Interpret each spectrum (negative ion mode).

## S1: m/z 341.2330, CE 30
**25-100%** 341.2328 [precursor] / 59.0139 [C2H3O2-] / 87.0090 [C3H3O3-] / 64.9346
The ion is C19H33O5-. tR 9.8 min.

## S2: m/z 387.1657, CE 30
**25-100%** 59.0139 [C2H3O2-] / 87.0089 [C3H3O3-]
**5-25%** 97.0657 [C6H9O-] / 51.0368 / 57.0346 [C3H5O-] / 137.0989 / 55.9409 / 59.0172
The ion is C18H27O9-. tR 9.1 min.

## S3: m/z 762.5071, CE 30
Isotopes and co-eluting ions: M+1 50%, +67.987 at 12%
**25-100%** 279.2329 [C18H31O2-] / 303.2325 [C20H31O2-]
**5-25%** 762.5079 [precursor] / 295.2282 [C18H31O3-] / 196.0391 / 305.2483 [C20H33O2-] / 140.0118 [C2H7NO4P-] / 277.2179 [C18H29O2-] / 279.1940
**0-5%** 304.2377
phosphatidylethanolamine; PE 18:2_20:4; C43H74NO8P; [M-H]-. tR 9.4 min.

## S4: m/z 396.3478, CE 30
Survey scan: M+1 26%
**25-100%** 368.3530 [C23H46NO2- loss of CO] / 323.3327 [C22H43O- loss of C2H3NO2]
**5-25%** 213.7578 / 188.7786
The ion is C24H46NO3-. tR 9.4 min.

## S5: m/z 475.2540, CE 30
**25-100%** 59.0139 [C2H3O2-] / 57.0345 [C3H5O-] / 97.0652 [C6H9O-]
**5-25%** 87.0087 [C3H3O3-] / 322.9578 / 279.1636
The ion is C23H39O10-. tR 9.6 min.

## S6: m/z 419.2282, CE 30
**25-100%** 59.0139 [C2H3O2-] / 113.0607 [C6H9O2-] / 97.0660 [C6H9O-] / 57.0347 [C3H5O-] / 73.0294 [C3H5O2-] / 188.8838
**5-25%** 273.8149
The ion is C20H35O9-. tR 9.2 min.

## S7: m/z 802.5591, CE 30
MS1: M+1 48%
**25-100%** 279.2330 [C18H31O2-] / 241.2174 [C15H29O2-] / 728.5245 [C40H75NO8P- loss of C3H6O2]
**5-25%** 280.2366
**0-5%** 729.5246 / 242.2214 / 168.0436 [C4H11NO4P-] / 466.2941 / 279.1931 / 224.0696
phosphatidylcholine; PC 15:0_18:2; C41H78NO8P; [M+CH3COO]-. tR 9.6 min.

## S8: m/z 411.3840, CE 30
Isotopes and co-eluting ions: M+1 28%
**25-100%** 411.3860 [precursor]
**5-25%** 365.3788 [C25H49O- loss of CH2O2]
**0-5%** 59.0138 [C2H3O2-] / 87.0085 [C3H3O3-] / 57.0346 [C3H5O-] / 61.9883 / 139.0760 [C8H11O2-] / 113.0613 [C6H9O2-] / 73.0295 [C3H5O2-] / 97.0661 [C6H9O-]
The ion is C26H51O3-. tR 9.3 min.

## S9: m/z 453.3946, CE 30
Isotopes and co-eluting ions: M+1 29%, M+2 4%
**25-100%** 59.0138 [C2H3O2-] / 411.3848 [C26H51O3- loss of C2H2O] / 453.3974 [precursor]
**5-25%** 393.3733 [C26H49O2- loss of C2H4O2]
**0-5%** 290.6862 / 351.7278 / 246.0722 / 200.2101 / 93.1102
The ion is C28H53O4-. tR 9.2 min.

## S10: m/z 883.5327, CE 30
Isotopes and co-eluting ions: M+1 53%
**25-100%** 883.5339 [precursor] / 283.2643 [C18H35O2-] / 241.0118 [C6H10O8P-] / 301.2173 [C20H29O2-]
**5-25%** 419.2568 [C21H40O6P-] / 581.3101 [C27H50O11P-] / 152.9957 [C3H6O5P-] / 223.0012 [C6H8O7P-] / 257.2274 [C19H29-] / 297.0382 [C9H14O9P-]
Lipid: PI 18:0_20:5 (C47H81O13P, [M-H]-). Chain lengths come from the fragments; sn-positions and double-bond positions are open. tR 9.2 min.

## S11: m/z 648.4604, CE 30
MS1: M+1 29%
**25-100%** 241.2171 [C15H29O2-] / 227.2016 [C14H27O2-]
**5-25%** 648.4643 [precursor] / 227.2279
**0-5%** 228.2053 / 242.2225 / 222.1756 / 611.3053 / 140.0121 / 168.9370
[M-H]- of PE 14:0_15:0, C34H68NO8P (rule-based lipid annotation). tR 9.6 min.

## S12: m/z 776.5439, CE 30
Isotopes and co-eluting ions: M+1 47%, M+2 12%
**25-100%** 267.2329 [C17H31O2-] / 227.2016 [C14H27O2-] / 702.5080 [C38H73NO8P- loss of C3H6O2]
**5-25%** 268.2367 / 452.2791 [C21H43NO7P-]
**0-5%** 168.0435 / 703.5110 / 228.2057 / 255.2339 / 267.1951
Lipid: PC 14:0_17:1 (C39H76NO8P, [M+CH3COO]-). Chain lengths come from the fragments; sn-positions and double-bond positions are open. tR 9.9 min.

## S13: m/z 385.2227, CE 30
**25-100%** 59.0139 [C2H3O2-] / 87.0089 [C3H3O3-] / 113.0595 / 206.1782 / 75.0977
The ion is C20H33O7-. tR 9.8 min.

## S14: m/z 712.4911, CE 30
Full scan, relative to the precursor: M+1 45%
**25-100%** 279.2328 [C18H31O2-] / 253.2170 [C16H29O2-] / 251.2015 [C16H27O2-]
**5-25%** 281.2480 [C18H33O2-] / 712.4944 [precursor] / 280.2373
**0-5%** 450.2645 / 253.2502 / 196.0385 / 140.0114
PE 16:1_18:2, C39H72NO8P, [M-H]-; phosphatidylethanolamine by its class-specific fragments. Double-bond positions are not determined. tR 9.8 min.

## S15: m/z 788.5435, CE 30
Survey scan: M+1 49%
**25-100%** 267.2329 [C17H31O2-] / 239.2017 [C15H27O2-] / 714.5063 [C39H73NO8P- loss of C3H6O2]
**5-25%** 268.2354
**0-5%** 715.5113 / 279.2345 / 464.2805 / 168.0436 / 492.3110 / 714.6602
[M+CH3COO]- of PC 15:1_17:1, C40H76NO8P (rule-based lipid annotation). tR 9.3 min.

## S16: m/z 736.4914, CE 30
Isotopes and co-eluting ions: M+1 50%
**25-100%** 275.2016 [C18H27O2-] / 281.2485 [C18H33O2-]
**5-25%** 303.2318 / 304.2370 / 282.2514 / 736.4968 [precursor] / 478.2954 / 231.2133 / 140.0119 [C2H7NO4P-] / 196.0381 [C5H11NO5P-]
Lipid: PE 18:1_18:4 (C41H72NO8P, [M-H]-). tR 9.3 min.

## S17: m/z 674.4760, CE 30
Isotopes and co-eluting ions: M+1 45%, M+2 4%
**25-100%** 253.2173 [C16H29O2-] / 241.2173 [C15H29O2-]
**5-25%** 438.2632 [C20H41NO7P-]
**0-5%** 254.2215 / 140.0120 / 242.2221 / 196.0375 / 390.0728 / 149.8097
phosphatidylethanolamine; PE 15:0_16:1; C36H70NO8P; [M-H]-. Double-bond positions are not determined. tR 9.8 min.

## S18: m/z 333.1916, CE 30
**25-100%** 59.0140 [C2H3O2-] / 113.0611 [C6H9O2-]
**5-25%** 172.9506 / 97.0663 [C6H9O-]
The ion is C16H29O7-. tR 9.6 min.

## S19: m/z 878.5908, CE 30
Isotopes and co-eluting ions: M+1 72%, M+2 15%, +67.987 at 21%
**25-100%** 305.2488 [C20H33O2-] / 291.2331 [C19H31O2-] / 303.2319 / 293.2485 [C19H33O2-] / 804.5569 [C46H79NO8P- loss of C3H6O2]
**5-25%** 306.2540 / 96.9601 / 168.0430 [C4H11NO4P-] / 516.3168 / 408.8288
[M+CH3COO]- of PC 39:6, C47H82NO8P (rule-based lipid annotation). tR 9.8 min.

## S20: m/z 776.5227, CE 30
**25-100%** 253.2172 [C16H29O2-] / 241.2173 [C15H29O2-]
**5-25%** 702.5083 / 301.2169 [C20H29O2-] / 267.2333 [C17H31O2-] / 703.5209 / 254.2200 / 466.2949
**0-5%** 168.0429 [C4H11NO4P-] / 257.2285
C44H75NO8P-; most likely C44H76NO8P as [M-H]-. No structure assigned. tR 9.2 min.

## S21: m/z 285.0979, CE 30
**25-100%** 59.0139 [C2H3O2-] / 267.1965 / 87.0089 [C3H3O3-]
**5-25%** 229.1774 / 85.0377
The ion is C13H17O7-. tR 9.8 min.

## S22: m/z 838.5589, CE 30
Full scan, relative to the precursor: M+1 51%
**25-100%** 301.2173 [C20H29O2-] / 255.2329 [C16H31O2-]
**5-25%** 764.5237 [C43H75NO8P- loss of C3H6O2] / 257.2274 [C19H29-] / 480.3093 [C23H47NO7P-] / 302.2200
**0-5%** 168.0431 [C4H11NO4P-] / 224.0694 [C7H15NO5P-] / 765.5266 / 203.1807
Lipid: PC 16:0_20:5 (C44H78NO8P, [M+CH3COO]-). tR 9.4 min.

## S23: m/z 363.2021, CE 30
**25-100%** 59.0138 [C2H3O2-] / 340.8422 / 113.0601 [C6H9O2-] / 228.0779
**5-25%** 66.9293
The ion is C17H31O8-. tR 9.3 min.

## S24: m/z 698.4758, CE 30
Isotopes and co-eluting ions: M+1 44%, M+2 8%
**25-100%** 277.2173 [C18H29O2-] / 241.2173 [C15H29O2-] / 279.2329 [C18H31O2-] / 251.2015 [C16H27O2-]
**5-25%** 267.2329 [C17H31O2-] / 698.4763 [precursor] / 239.2014 [C15H27O2-] / 278.2207 / 140.0116 [C2H7NO4P-] / 438.2626 [C20H41NO7P-]
Fragments are those of a phosphatidylethanolamine. Mass fits PE 33:3, C38H70NO8P, as [M-H]-. Only the total of carbons and double bonds is known. tR 9.2 min.

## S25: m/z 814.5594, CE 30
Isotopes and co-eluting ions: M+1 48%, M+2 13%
**25-100%** 279.2330 [C18H31O2-] / 253.2173 [C16H29O2-] / 740.5239 [C41H75NO8P- loss of C3H6O2] / 251.2016 [C16H27O2-]
**5-25%** 281.2484 [C18H33O2-] / 280.2360
**0-5%** 478.2946 [C23H45NO7P-] / 168.0431 [C4H11NO4P-] / 741.5301 / 224.0690
phosphatidylcholine; PC 16:1_18:2; C42H78NO8P; [M+CH3COO]-. Chain lengths come from the fragments; sn-positions and double-bond positions are open. tR 9.2 min.

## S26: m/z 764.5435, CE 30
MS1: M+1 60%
**25-100%** 241.2172 [C15H29O2-]
**5-25%** 690.5094 [C37H73NO8P- loss of C3H6O2]
**0-5%** 242.2210 / 466.2958 / 168.0436 / 691.5097 / 241.1847 / 241.2497 / 448.2820 / 312.2391
Fragments are those of a phosphatidylcholine. Mass fits PC 15:0_15:0, C38H76NO8P, as [M+CH3COO]-. Branching and the place of the chain on the backbone are not determined. tR 9.7 min.

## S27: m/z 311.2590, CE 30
**25-100%** 311.2603 [precursor] / 223.2075 [C15H27O- loss of C4H8O2]
**5-25%** 78.9821 / 113.1337 [C8H17-] / 235.0781
The ion is C19H35O3-. tR 9.7 min.

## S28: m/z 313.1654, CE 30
**25-100%** 59.0139 [C2H3O2-] / 87.0091 [C3H3O3-] / 255.1986 / 313.1665 [precursor]
**5-25%** 256.1718 / 270.2661
The ion is C16H25O6-. tR 9.4 min.

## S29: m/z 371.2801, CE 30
**25-100%** 59.0138 [C2H3O2-] / 87.0086 [C3H3O3-] / 353.2714
**5-25%** 215.7890 / 169.9435
The ion is C21H39O5-. tR 9.6 min.

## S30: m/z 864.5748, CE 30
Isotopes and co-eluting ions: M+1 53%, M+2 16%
**25-100%** 301.2173 [C20H29O2-] / 281.2487 [C18H33O2-] / 790.5394 [C45H77NO8P- loss of C3H6O2]
**5-25%** 257.2275 [C19H29-] / 506.3251 [C25H49NO7P-] / 302.2211 / 168.0430 [C4H11NO4P-]
**0-5%** 224.0694 [C7H15NO5P-] / 791.5438 / 282.2522
PC 18:1_20:5, C46H80NO8P, [M+CH3COO]-; phosphatidylcholine by its class-specific fragments. tR 9.5 min.

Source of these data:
Sample origin: Caenorhabditis elegans
Instrument: Thermo Orbitrap ID-X Tribrid
Medium: NGM plates with OP50, 51 mM NaCl
Time: day 1 adult
Method: negative mode lipidomics, C18
Material: whole worms (day 1 adults)
Genotype: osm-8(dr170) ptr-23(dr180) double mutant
This injection: sample source: C.Elegans tissue
Data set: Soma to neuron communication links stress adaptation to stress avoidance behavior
